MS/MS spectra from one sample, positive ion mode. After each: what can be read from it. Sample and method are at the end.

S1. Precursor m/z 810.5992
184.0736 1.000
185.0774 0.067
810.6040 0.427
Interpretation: PC 38:4, C46H84NO8P, [M+H]+; phosphatidylcholine by its class-specific fragments. Only the total of carbons and double bonds is known. Observed at 661 s.
Annotated peaks: m/z 810.6040 precursor; m/z 184.0736 C5H15NO4P+

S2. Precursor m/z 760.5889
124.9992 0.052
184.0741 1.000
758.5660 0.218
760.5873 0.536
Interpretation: PC 34:1, C42H82NO8P, [M+H]+; phosphatidylcholine by its class-specific fragments. Observed at 666 s.
Annotated peaks: m/z 760.5873 precursor; m/z 184.0741 C5H15NO4P+; m/z 124.9992 C2H6O4P+

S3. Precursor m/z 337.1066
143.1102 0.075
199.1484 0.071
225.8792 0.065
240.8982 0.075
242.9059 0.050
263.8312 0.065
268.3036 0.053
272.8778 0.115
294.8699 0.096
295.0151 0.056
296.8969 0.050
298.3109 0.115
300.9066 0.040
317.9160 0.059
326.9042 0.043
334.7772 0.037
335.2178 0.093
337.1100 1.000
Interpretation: Unassigned. Observed at 690 s.

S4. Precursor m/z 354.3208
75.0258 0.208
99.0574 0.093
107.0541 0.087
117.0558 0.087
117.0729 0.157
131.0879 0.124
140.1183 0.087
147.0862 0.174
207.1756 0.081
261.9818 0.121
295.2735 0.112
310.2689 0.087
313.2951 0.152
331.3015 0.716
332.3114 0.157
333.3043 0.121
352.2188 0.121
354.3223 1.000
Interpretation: Unassigned. Observed at 694 s.

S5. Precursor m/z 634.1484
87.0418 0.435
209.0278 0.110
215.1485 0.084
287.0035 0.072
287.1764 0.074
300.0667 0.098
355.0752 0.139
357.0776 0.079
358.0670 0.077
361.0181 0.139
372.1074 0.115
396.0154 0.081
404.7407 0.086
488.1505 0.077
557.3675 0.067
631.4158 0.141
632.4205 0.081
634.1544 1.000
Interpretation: No annotation. Observed at 694 s.

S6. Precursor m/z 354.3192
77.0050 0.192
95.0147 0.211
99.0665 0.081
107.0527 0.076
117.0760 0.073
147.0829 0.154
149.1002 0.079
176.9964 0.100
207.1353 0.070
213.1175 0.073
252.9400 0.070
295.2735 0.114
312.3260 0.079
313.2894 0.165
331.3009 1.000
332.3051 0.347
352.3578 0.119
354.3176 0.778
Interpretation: Unassigned. Observed at 694 s.

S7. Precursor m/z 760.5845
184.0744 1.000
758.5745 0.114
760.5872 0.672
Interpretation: [M+H]+ of PC 34:1, C42H82NO8P (rule-based lipid annotation). Only the total of carbons and double bonds is known. Observed at 696 s.
Annotated peaks: m/z 760.5872 precursor; m/z 184.0744 C5H15NO4P+

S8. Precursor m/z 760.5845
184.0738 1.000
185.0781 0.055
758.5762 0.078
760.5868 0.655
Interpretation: phosphatidylcholine; PC 34:1; C42H82NO8P; [M+H]+. Observed at 697 s.
Annotated peaks: m/z 760.5868 precursor; m/z 184.0738 C5H15NO4P+

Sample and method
Organism: Mus musculus
MS platform: maXis
Preparation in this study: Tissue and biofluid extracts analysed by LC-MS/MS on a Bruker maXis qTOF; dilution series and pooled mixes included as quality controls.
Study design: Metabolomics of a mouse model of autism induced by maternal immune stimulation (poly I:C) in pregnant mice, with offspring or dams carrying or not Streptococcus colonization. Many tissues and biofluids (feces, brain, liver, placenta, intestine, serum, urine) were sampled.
Treatment: poly I:C, no Streptococcus
Material: liver
Dataset: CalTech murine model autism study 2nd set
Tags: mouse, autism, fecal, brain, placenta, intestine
